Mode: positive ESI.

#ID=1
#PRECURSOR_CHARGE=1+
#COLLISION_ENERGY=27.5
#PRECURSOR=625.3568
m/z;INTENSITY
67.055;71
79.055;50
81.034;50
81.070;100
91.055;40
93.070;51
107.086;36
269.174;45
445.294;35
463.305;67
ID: Main product ions: 463.305 C27H43O6+, 93.070 C7H9+, 81.070 C6H9+, 81.034 C5H5O+, 79.055 C6H7+, 67.055 C5H7+. The ion is C33H53O11+. (p = 0.99).

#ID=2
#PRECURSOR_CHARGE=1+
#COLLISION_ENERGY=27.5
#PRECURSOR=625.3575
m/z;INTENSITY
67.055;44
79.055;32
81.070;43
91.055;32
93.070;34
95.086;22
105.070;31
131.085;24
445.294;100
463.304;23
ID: Main product ions: 445.294 C27H41O5+, 67.055 C5H7+. The ion is C33H53O11+. (p = 0.99).

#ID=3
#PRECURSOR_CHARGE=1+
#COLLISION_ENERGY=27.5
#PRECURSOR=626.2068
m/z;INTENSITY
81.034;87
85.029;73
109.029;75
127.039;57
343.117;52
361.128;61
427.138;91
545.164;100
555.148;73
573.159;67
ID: Ion C28H36NO15+, likely [M+NH4]+ of C28H32O15; structure open. (p = 0.96).

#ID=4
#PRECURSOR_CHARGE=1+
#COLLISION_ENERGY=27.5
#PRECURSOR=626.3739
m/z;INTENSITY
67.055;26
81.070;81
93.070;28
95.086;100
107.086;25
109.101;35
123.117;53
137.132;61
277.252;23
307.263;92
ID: Fragments: 307.263 C20H35O2+, 95.086 C7H11+. Ion C29H56NO13+, likely [M+NH4]+ of C29H52O13; structure open. (p = 0.96).

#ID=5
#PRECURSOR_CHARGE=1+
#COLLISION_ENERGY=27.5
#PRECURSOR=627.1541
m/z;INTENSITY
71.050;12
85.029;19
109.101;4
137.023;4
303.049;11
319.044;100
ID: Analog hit: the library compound | CC1OC(OCC2OC(Oc3c(-c4cccc(O)c4O)oc4cc(O)cc(O)c4c3=O)C(O)C(O)C2O)C(O)C(O)C1O | [M+H]+ | delta +15.9949 | +O. That gives C27H30O17 ([M+H]+). Suggests an extra oxygen (hydroxylated or oxidized form). Treat the relationship as a lead only.

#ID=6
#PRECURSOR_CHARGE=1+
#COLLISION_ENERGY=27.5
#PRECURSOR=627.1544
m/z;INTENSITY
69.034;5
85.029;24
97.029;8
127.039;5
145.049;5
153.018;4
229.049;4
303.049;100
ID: [M+H]+ of C27H30O17: Quercetin 3-O-sophoroside, O=c1c(OC2OC(CO)C(O)C(O)C2OC2OC(CO)C(O)C(O)C2O)c(-c2ccc(O)c(O)c2)oc2cc(O)cc(O)c12, or an isomer much like it. (p = 0.95).
Structure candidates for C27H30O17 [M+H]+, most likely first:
- q-Gal-glu, O=c1c(OC2OC(CO)C(O)C(O)C2O)c(-c2ccc(O)c(O)c2)oc2cc(OC3OC(CO)C(O)C(O)C3O)cc(O)c12 (0.24)
- Quercetin 3-gentiobioside, O=c1c(OC2OC(COC3OC(CO)C(O)C(O)C3O)C(O)C(O)C2O)c(-c2ccc(O)c(O)c2)oc2cc(O)cc(O)c12 (0.07)
- Quercetin 3-O-sophoroside, O=c1c(OC2OC(CO)C(O)C(O)C2OC2OC(CO)C(O)C(O)C2O)c(-c2ccc(O)c(O)c2)oc2cc(O)cc(O)c12 (0.07)
- Quercetin-3,4'-O-di-beta-glucoside, O=c1c(OC2OC(CO)C(O)C(O)C2O)c(-c2ccc(OC3OC(CO)C(O)C(O)C3O)c(O)c2)oc2cc(O)cc(O)c12 (0.04)
- Quercetin 3-beta-laminaribioside, O=c1c(OC2OC(CO)C(O)C(OC3OC(CO)C(O)C(O)C3O)C2O)c(-c2ccc(O)c(O)c2)oc2cc(O)cc(O)c12 (0.04)
- something else (0.54)

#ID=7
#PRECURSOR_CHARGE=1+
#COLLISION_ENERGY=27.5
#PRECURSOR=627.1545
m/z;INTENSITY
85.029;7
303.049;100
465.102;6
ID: Fragment formulas: 465.102 C21H21O12+, 303.049 C15H11O7+, 85.029 C4H5O2+. [M+H]+ of C27H30O17: Quercetin 3-O-sophoroside, O=c1c(OC2OC(CO)C(O)C(O)C2OC2OC(CO)C(O)C(O)C2O)c(-c2ccc(O)c(O)c2)oc2cc(O)cc(O)c12, or an isomer much like it. Class: Flavonoids. (p = 0.96).
Structure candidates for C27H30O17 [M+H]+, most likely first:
- q-Gal-glu, O=c1c(OC2OC(CO)C(O)C(O)C2O)c(-c2ccc(O)c(O)c2)oc2cc(OC3OC(CO)C(O)C(O)C3O)cc(O)c12 (0.24)
- Quercetin 3-gentiobioside, O=c1c(OC2OC(COC3OC(CO)C(O)C(O)C3O)C(O)C(O)C2O)c(-c2ccc(O)c(O)c2)oc2cc(O)cc(O)c12 (0.07)
- Quercetin 3-O-sophoroside, O=c1c(OC2OC(CO)C(O)C(O)C2OC2OC(CO)C(O)C(O)C2O)c(-c2ccc(O)c(O)c2)oc2cc(O)cc(O)c12 (0.07)
- Quercetin-3,4'-O-di-beta-glucoside, O=c1c(OC2OC(CO)C(O)C(O)C2O)c(-c2ccc(OC3OC(CO)C(O)C(O)C3O)c(O)c2)oc2cc(O)cc(O)c12 (0.04)
- Quercetin 3-beta-laminaribioside, O=c1c(OC2OC(CO)C(O)C(OC3OC(CO)C(O)C(O)C3O)C2O)c(-c2ccc(O)c(O)c2)oc2cc(O)cc(O)c12 (0.04)
- something else (0.54)

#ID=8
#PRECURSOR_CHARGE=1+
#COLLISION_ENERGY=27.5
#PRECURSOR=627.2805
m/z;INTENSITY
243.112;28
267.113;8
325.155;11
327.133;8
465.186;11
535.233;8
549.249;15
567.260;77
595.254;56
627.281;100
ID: Fragments: 595.254 C34H35N4O6+, 567.260 C33H35N4O5+, 549.249 C33H33N4O4+, 243.112 C14H15N2O2+. Ion C35H39N4O7+, likely [M+H]+ of C35H38N4O7; structure open. (p = 0.98).
Structure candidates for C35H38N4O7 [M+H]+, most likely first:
- C=CC1=C(C)C(=CC2=NC(=C3c4[nH]c(Cc5[nH]c(C=O)c(C)c5CC)c(C)c4C(=O)C3C(=O)OC)C(CCC(=O)O)C2C)NC1=O (0.11)
- something else (0.89)

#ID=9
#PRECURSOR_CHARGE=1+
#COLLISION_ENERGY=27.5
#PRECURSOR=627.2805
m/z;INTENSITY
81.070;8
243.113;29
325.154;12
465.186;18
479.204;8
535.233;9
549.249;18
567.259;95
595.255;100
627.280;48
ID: Fragment formulas: 595.255 C34H35N4O6+, 567.259 C33H35N4O5+, 243.113 C14H15N2O2+. Ion C35H39N4O7+, likely [M+H]+ of C35H38N4O7; structure open. Class: Tetrapyrroles and derivatives. (p = 0.95).
Structure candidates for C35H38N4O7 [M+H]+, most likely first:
- C=CC1=C(C)C(=CC2=NC(=C3c4[nH]c(Cc5[nH]c(C=O)c(C)c5CC)c(C)c4C(=O)C3C(=O)OC)C(CCC(=O)O)C2C)NC1=O (0.11)
- something else (0.89)

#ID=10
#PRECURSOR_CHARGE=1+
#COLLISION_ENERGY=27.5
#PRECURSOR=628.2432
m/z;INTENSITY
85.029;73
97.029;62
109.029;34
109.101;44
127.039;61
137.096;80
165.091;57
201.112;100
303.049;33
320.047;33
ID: Main product ions: 201.112 C10H17O4+, 137.096 C9H13O+, 85.029 C4H5O2+. Ion C25H42NO17+, likely [M+NH4]+ of C25H38O17; structure open. (p = 0.97).

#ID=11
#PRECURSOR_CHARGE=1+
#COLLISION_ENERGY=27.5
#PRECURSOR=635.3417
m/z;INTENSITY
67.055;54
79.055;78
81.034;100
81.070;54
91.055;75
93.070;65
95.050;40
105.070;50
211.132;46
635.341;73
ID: Level 3: related to the [M+H]+ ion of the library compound, C=C1CCC2C(C)(COC3OC(COC(=O)CC(=O)O)C(O)C(O)C3O)CCCC2(C)C1CCC1=CCOC1=O, with +C5H8 (+68.0626 Da). That gives C34H50O11 ([M+H]+). The formula is firmer than the structure.

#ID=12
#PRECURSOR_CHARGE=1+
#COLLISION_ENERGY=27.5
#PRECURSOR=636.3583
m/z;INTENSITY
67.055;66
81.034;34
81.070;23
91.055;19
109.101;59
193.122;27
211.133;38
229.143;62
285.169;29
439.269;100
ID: Ion C30H54NO13+, likely [M+NH4]+ of C30H50O13; structure open. (p = 0.99).

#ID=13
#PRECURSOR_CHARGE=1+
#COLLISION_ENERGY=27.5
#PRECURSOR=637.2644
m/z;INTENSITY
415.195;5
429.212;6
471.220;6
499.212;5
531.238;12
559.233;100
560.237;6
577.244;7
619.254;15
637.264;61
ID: Main product ions: 619.254 C36H35N4O6+, 577.244 C34H33N4O5+, 559.233 C34H31N4O4+, 429.212 C22H29N4O5+. Ion C36H37N4O7+, likely [M+H]+ of C36H36N4O7; structure open. (p = 0.96).

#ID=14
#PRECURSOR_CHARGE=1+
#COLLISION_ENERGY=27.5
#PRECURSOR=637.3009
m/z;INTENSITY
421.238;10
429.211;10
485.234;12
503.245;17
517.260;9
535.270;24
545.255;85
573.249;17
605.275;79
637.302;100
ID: Ion C37H41N4O6+, likely [M+H]+ of C37H40N4O6; structure open. (p = 0.94).
Structure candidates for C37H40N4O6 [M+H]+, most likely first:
- C=Cc1c(C)c2cc3nc(c(CC(=O)OC)c4nc(cc5[nH]c(cc1[nH]2)c(C)c5CC)C(C)=C4C(=O)OC)C(=CCC(=O)OC)C3C (0.26)
- C=Cc1c(C)c2cc3nc(c(CCC(=O)OC)c4nc(cc5[nH]c(cc1[nH]2)c(C)c5CC)C(C)=C4C(=O)OC)C(CCC(=O)O)=C3C (0.03)
- something else (0.71)

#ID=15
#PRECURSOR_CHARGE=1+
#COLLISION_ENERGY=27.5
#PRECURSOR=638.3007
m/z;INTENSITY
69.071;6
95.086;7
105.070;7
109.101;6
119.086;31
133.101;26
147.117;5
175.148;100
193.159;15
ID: Ion C28H48NO15+, likely [M+NH4]+ of C28H44O15; structure open. (p = 0.98).

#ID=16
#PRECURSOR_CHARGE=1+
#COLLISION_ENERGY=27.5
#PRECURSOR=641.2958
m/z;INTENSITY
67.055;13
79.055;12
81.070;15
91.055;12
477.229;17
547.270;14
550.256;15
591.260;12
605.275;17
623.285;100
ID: Ion C36H41N4O7+, likely [M+H]+ of C36H40N4O7; structure open. Class: Tetrapyrroles and derivatives. (p = 0.98).

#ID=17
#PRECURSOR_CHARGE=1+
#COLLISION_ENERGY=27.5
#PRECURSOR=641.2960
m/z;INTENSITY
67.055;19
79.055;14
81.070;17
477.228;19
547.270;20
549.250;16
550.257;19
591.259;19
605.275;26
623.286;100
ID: Assigned ions: 623.286 C36H39N4O6+, 605.275 C36H37N4O5+, 591.259 C35H35N4O5+, 549.250 C33H33N4O4+, 81.070 C6H9+, 67.055 C5H7+. Ion C36H41N4O7+, likely [M+H]+ of C36H40N4O7; structure open. (p = 0.98).

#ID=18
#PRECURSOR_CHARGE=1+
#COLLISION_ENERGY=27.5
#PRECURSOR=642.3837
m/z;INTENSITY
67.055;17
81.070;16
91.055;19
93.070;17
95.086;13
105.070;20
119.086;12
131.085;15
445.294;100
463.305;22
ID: Main product ions: 463.305 C27H43O6+, 445.294 C27H41O5+. Ion C33H56NO11+, likely [M+NH4]+ of C33H52O11; structure open. (p = 0.93).

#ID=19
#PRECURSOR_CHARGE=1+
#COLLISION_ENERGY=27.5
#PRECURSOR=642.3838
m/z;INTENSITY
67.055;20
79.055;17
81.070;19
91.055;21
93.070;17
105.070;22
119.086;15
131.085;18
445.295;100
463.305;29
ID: Ion C33H56NO11+, likely [M+NH4]+ of C33H52O11; structure open. (p = 0.93).

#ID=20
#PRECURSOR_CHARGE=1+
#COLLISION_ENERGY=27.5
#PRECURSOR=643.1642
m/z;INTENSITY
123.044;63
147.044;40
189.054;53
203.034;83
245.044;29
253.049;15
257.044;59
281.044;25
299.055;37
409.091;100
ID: Assigned ions: 409.091 C22H17O8+, 203.034 C11H7O4+. Ion C31H31O15+, likely [M+H]+ of C31H30O15; structure open. (p = 0.94).

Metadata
Organism listed for the study: Dioscorea bulbifera
Instrument: Q Exactive
Study: Reference metabolome of Dioscorea bulbifera, several tissues, redundant spectra removed
